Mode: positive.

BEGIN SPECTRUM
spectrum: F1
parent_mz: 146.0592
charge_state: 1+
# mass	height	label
77.0377	0.12	C6H5+
91.0536	0.23	C7H7+
92.0581	0.03
101.0360	0.05
103.0550	0.04
104.0502	0.03
105.0408	0.03
117.0564	0.10
118.0623	0.03
128.0487	1.00	C9H6N+
129.0489	0.21
130.0419	0.05
133.0516	0.04
146.0590	0.21	precursor
END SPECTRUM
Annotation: Ion formula C9H8NO+; adduct and structure open. Likely class: Isoquinolines and derivatives. Possibly formed in the source. Eluted at 3.0 min.

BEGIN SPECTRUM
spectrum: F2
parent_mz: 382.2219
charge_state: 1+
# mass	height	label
81.0679	0.05
107.0856	0.05	C8H11+
119.0830	0.10
121.0992	0.19
123.0410	0.10
123.0816	0.06
130.0630	0.05
130.0857	0.06	C6H12NO2+
137.0587	0.06
147.0796	0.07	C10H11O+
147.1156	1.00	C11H15+
148.1188	0.10
165.1266	0.29	C11H17O+
175.1098	0.07	C12H15O+
193.1202	0.14	C12H17O2+
195.0944	0.06
209.0791	0.16
223.0942	0.07	C12H15O4+
253.1164	0.05
255.1176	0.06
261.1543	0.05
267.1179	0.09
END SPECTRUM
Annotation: Ion formula C20H32NO6+; adduct and structure open. Eluted at 4.4 min.

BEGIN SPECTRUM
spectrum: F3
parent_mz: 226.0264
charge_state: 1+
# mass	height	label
117.0557	0.08
123.0809	0.03
127.0410	0.04
138.0082	0.02
145.0519	0.23	C9H7NO+•
152.0242	0.05
162.0098	0.47	C9H5ClN+
163.0134	0.05
164.0063	0.09
166.0044	0.12	C8H5ClNO+
167.9999	0.05
180.0202	1.00	C9H7ClNO+
181.0235	0.08
182.0185	0.20
END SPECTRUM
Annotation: C10H9ClNO3+; most likely C10H8ClNO3 as [M+H]+. No structure assigned. Likely class: Indoles and derivatives. Eluted at 4.0 min.

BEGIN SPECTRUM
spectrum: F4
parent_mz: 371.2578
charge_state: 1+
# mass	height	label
95.0842	0.16	C7H11+
105.0682	0.19	C8H9+
119.0836	0.17
133.1006	0.29	C10H13+
145.1002	0.90	C11H13+
147.1153	1.00	C11H15+
149.1313	0.16	C11H17+
157.1022	0.16
159.1161	0.21	C12H15+
161.1325	0.29
187.1468	0.16	C14H19+
197.1313	0.26	C15H17+
199.1465	0.53	C15H19+
201.1637	0.26
211.1472	0.19	C16H19+
213.1642	0.37
307.2399	0.23	C23H31+
309.2575	0.37
325.2516	0.68	C23H33O+
326.2547	0.19
335.2372	0.16
355.2615	0.20
END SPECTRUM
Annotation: Ion formula C24H35O3+; adduct and structure open. Likely class: Steroids and steroid derivatives. Eluted at 6.2 min.

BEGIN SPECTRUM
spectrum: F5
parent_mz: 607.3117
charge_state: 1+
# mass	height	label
180.1016	0.11	C10H14NO2+
181.0828	0.02
197.0772	0.02
255.1187	0.02
257.1245	0.02
287.1393	0.04
299.1419	0.03
301.1540	0.26	C17H21N2O3+
302.1573	0.05
303.1695	0.10	C17H23N2O3+
315.1347	0.30	C20H17N3O+•
316.1350	0.06
317.1487	1.00	C17H21N2O4+
318.1527	0.18
319.1549	0.02
345.1458	0.03
464.2201	0.02
482.2281	0.07	C31H32NO4+
483.2269	0.03
484.2461	0.03
605.3116	0.03
END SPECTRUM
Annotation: C33H43N4O7+; most likely C33H42N4O7 as [M+H]+. No structure assigned. Likely class: Tetrapyrroles and derivatives. Eluted at 4.8 min.
Structure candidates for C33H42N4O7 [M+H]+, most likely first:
  C=CC1=C(C)C(Cc2[nH]c(Cc3[nH]c(C=C4NC(=O)C(C)C4CC)c(C)c3CCC(=O)O)c(CC(O)C(=O)O)c2C)NC1=O (0.08)
  C=CC1=C(C)C(Cc2[nH]c(Cc3[nH]c(C=C4NC(=O)C(C)C4CCO)c(C)c3CCC(=O)O)c(CCC(=O)O)c2C)NC1=O (0.04)
  C=CC1=C(C)C(Cc2[nH]c(Cc3[nH]c(C=C4NC(=O)C(C)C4C(C)O)c(C)c3CCC(=O)O)c(CCC(=O)O)c2C)NC1=O (0.04)
  CC=C1C(=O)NC(Cc2[nH]c(Cc3[nH]c(C=C4NC(=O)C(C)C4CC)c(C)c3CCC(=O)O)c(CCC(=O)O)c2C)C1=CO (0.03)
  something else (0.81)

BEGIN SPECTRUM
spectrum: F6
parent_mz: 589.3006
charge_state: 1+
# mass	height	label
115.0745	0.09	C6H11O2+
123.0414	0.09
126.0891	0.08
181.0834	0.13
197.0780	0.11
209.0760	0.08
223.0911	0.10	C7H15N2O6+
239.1234	0.08
255.1213	0.08
267.1190	0.16	C12H17N3O4+•
269.1346	0.10	C12H19N3O4+•
329.1544	0.14
343.1303	0.09	C23H19O3+
345.1503	0.08
450.2069	0.11
464.2184	0.56	C31H30NO3+
465.2252	0.70	C28H33O6+
466.2305	1.00	C26H32N3O5+
467.2370	0.32	C26H33N3O5+•
468.2488	0.15
558.0164	0.10
589.3028	0.46
END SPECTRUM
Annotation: C33H41N4O6+; most likely C33H40N4O6 as [M+H]+. No structure assigned. Likely class: Tetrapyrroles and derivatives. Eluted at 5.1 min.
Structure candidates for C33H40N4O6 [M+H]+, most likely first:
  CC=C1C(=CC2=NC(=Cc3[nH]c(CC4NC(=O)C(CC)=C4C)c(C)c3CCC(=O)O)C(CCC(=O)O)=C2C)NC(=O)C1C (in silico) (0.14)
  something else (0.86)

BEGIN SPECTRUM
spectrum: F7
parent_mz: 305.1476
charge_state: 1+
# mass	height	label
111.0440	0.05	C6H7O2+
115.0759	0.05
121.1001	0.06
124.0775	0.04
131.0485	0.13	C9H7O+
136.0745	0.06	C8H10NO+
137.0409	0.04
160.0748	1.00	C10H10NO+
161.0772	0.10
163.1057	0.04
165.0902	0.04	C10H13O2+
175.0747	0.05	C11H11O2+
177.1275	0.04
186.0924	0.04
245.0918	0.04
259.1114	0.04
269.1269	0.05	C16H17N2O2+
285.1208	0.05
287.1365	0.08	C16H19N2O3+
END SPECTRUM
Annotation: C16H21N2O4+; most likely C16H20N2O4 as [M+H]+. No structure assigned. Likely class: Indoles and derivatives. Eluted at 3.5 min.
Structure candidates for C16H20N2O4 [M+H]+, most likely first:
  O=C(O)CCCCC(=O)NCCc1c[nH]c2ccc(O)cc12 (in silico) (0.20)
  something else (0.80)

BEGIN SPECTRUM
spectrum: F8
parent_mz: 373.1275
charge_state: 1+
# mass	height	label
91.0534	0.08	C7H7+
97.0630	0.08
119.0494	0.23	C8H7O+
123.0414	0.06
123.0798	0.12
137.0587	1.00
138.0614	0.12
161.0957	0.06	C11H13O+
169.0870	0.09
191.0691	0.21	C11H11O3+
203.0709	0.12
207.0964	0.06
209.0783	0.08
219.0638	0.39	C12H11O4+
250.1458	0.08
253.0841	0.07	C16H13O3+
267.1033	0.05
285.1087	0.14
295.0939	0.09	C18H15O4+
327.1237	0.24
337.1045	0.10	C20H17O5+
355.1201	0.06
END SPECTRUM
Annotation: C20H21O7+; most likely C20H20O7 as [M+H]+. No structure assigned. Eluted at 4.3 min.

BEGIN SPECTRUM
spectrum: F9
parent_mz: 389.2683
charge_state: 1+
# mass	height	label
95.0848	0.13	C7H11+
107.0846	0.16	C8H11+
119.0845	0.17	C9H11+
133.0998	0.22	C10H13+
145.1003	0.53	C11H13+
147.1164	1.00	C11H15+
159.1156	0.20	C12H15+
161.1313	0.17	C12H17+
173.1319	0.15	C13H17+
197.1322	0.19	C15H17+
199.1474	0.35	C15H19+
211.1484	0.17
213.1630	0.37	C16H21+
229.1572	0.13	C16H21O+
307.2422	0.35
309.2581	0.17
325.2516	0.98	C23H33O+
326.2564	0.26
335.2372	0.20
353.2474	0.37
355.2611	0.14
371.2572	0.18	C24H35O3+
END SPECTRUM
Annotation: Ion formula C24H37O4+; adduct and structure open. Likely class: Steroids and steroid derivatives. Eluted at 6.3 min.

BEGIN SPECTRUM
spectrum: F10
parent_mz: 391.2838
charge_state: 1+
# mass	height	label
107.0846	0.19	C8H11+
119.0848	0.19	C9H11+
133.1004	0.23	C10H13+
145.1004	1.00	C11H13+
147.1159	0.97	C11H15+
149.1318	0.26	C11H17+
159.1163	0.31	C12H15+
161.1318	0.28	C12H17+
185.1319	0.18	C14H17+
197.1322	0.19	C15H17+
199.1477	0.52	C15H19+
201.1633	0.24	C15H21+
213.1637	0.45
215.1787	0.28	C16H23+
307.2419	0.24
309.2575	0.95
310.2600	0.20
325.2523	0.80
326.2557	0.21
337.2527	0.21
353.2476	0.26
355.2626	0.45
END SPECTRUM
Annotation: Ion formula C24H39O4+; adduct and structure open. Likely class: Steroids and steroid derivatives. Possibly formed in the source. Eluted at 6.2 min.

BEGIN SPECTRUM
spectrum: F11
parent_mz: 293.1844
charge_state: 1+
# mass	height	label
83.0859	0.04
95.0859	0.03
97.0651	0.02
99.0445	0.05
105.0687	0.05	C8H9+
108.0797	0.79	C7H10N+
109.0814	0.06
119.0832	0.02
122.0941	0.08
123.0795	0.07
126.0912	0.10	C7H12NO+
149.0939	0.02
150.0903	0.29	C9H12NO+
157.0151	0.02
157.0939	0.02
168.1011	1.00	C9H14NO2+
169.1017	0.07
179.0672	0.04
233.1156	0.03
235.1295	0.04
237.1077	0.05
291.1555	0.03
END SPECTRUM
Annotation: Ion formula C16H25N2O3+; adduct and structure open. Eluted at 4.7 min.

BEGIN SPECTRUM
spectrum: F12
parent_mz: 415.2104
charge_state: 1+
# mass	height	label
95.0843	0.07	C7H11+
97.0642	0.06	C6H9O+
105.0676	0.05
107.0831	0.09
111.0798	0.04
119.0844	1.00	C9H11+
120.0868	0.08
123.0400	0.04
123.0796	0.08
133.0640	0.04	C9H9O+
135.0786	0.16	C9H11O+
137.0570	0.06
139.0715	0.05
147.1169	0.08	C11H15+
153.0903	0.04	C9H13O2+
159.1160	0.06	C12H15+
197.0755	0.05
209.0769	0.05
255.1208	0.09
267.1220	0.05	C14H19O5+
412.2521	0.07
413.2591	0.10
END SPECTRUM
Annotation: Ion formula C24H31O6+; adduct and structure open. Eluted at 6.3 min.
Structure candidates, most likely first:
  COCC(Cc1ccc(OC)c(OC)c1)C(COC)Cc1cc(OC)c2c(c1)OCO2 as [M+H-H2O]+ (0.18)
  Dimethyldibenzylidene sorbitol, Cc1ccc(C2OC3COC(c4ccc(C)c(C)c4)OC3C(C(O)CO)O2)cc1C as [M+H]+ (0.13)
  something else (0.69)

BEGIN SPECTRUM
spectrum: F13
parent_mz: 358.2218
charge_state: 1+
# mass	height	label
79.0530	0.03
91.0539	0.04	C7H7+
93.0703	0.03
95.0862	0.02
105.0691	0.14	C8H9+
107.0844	0.02
119.0848	0.12	C9H11+
121.0996	0.19
130.0850	0.08	C6H12NO2+
131.0859	0.03
133.0999	0.04
147.1158	1.00	C11H15+
148.0962	0.14	C6H14NO3+
148.1182	0.09
151.0754	0.06	C9H11O2+
165.1262	0.13	C11H17O+
166.1296	0.04
175.1117	0.11
176.1130	0.02
193.1215	0.30	C12H17O2+
197.0793	0.02
322.2030	0.06
END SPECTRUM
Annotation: C18H32NO6+; most likely C18H31NO6 as [M+H]+. No structure assigned. Eluted at 3.1 min.

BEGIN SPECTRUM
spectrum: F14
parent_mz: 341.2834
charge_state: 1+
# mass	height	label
81.0689	0.27	C6H9+
107.0847	0.38	C8H11+
109.0998	0.35	C8H13+
119.0850	0.26	C9H11+
121.1002	0.41
123.0798	0.31
133.0999	0.63	C10H13+
135.1158	0.28	C10H15+
145.1022	0.31
147.1161	0.43	C11H15+
149.1307	0.30	C11H17+
159.1161	0.48	C12H15+
161.1311	0.47	C12H17+
173.1319	0.38	C13H17+
187.1466	0.40	C14H19+
201.1642	0.29
209.0768	0.32
213.1614	0.52
215.1791	0.24
227.1795	0.24
323.2721	1.00	C24H35+
341.2847	0.48	precursor
END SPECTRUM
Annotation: Ion formula C24H37O+; adduct and structure open. Likely class: Steroids and steroid derivatives. Eluted at 7.4 min.

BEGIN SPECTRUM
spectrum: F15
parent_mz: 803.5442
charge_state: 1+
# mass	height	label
411.2506	0.47	C26H35O4+
412.2540	0.16
413.2658	1.00	C26H37O4+
414.2693	0.24
415.2719	0.04
431.2773	0.03
END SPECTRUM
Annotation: Ion formula C48H76NaO8+; adduct and structure open. Likely class: Steroids and steroid derivatives. Eluted at 6.2 min.

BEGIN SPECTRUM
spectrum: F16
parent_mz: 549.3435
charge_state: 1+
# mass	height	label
126.0898	0.04
136.1130	0.02
166.0862	0.06
180.1018	0.03
241.1704	0.02
257.1638	0.02
299.1765	0.23	C23H23+
300.1821	0.42	C18H24N2O2+•
301.1904	0.98	C18H25N2O2+
302.1937	0.14
303.1878	0.03
424.2594	0.85	C30H34NO+
425.2629	0.34
426.2738	0.75
427.2794	0.20
428.2791	0.05
549.3427	1.00	precursor
END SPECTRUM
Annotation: C32H45N4O4+; most likely C32H44N4O4 as [M+H]+. No structure assigned. Likely class: Tetrapyrroles and derivatives. Eluted at 5.1 min.

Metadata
Source given for the study: Homo sapiens
MS platform: maXis
This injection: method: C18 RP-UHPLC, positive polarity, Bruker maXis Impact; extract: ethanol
Data set: CIAO C18-LC-MS/MS Positive Polarity
MassIVE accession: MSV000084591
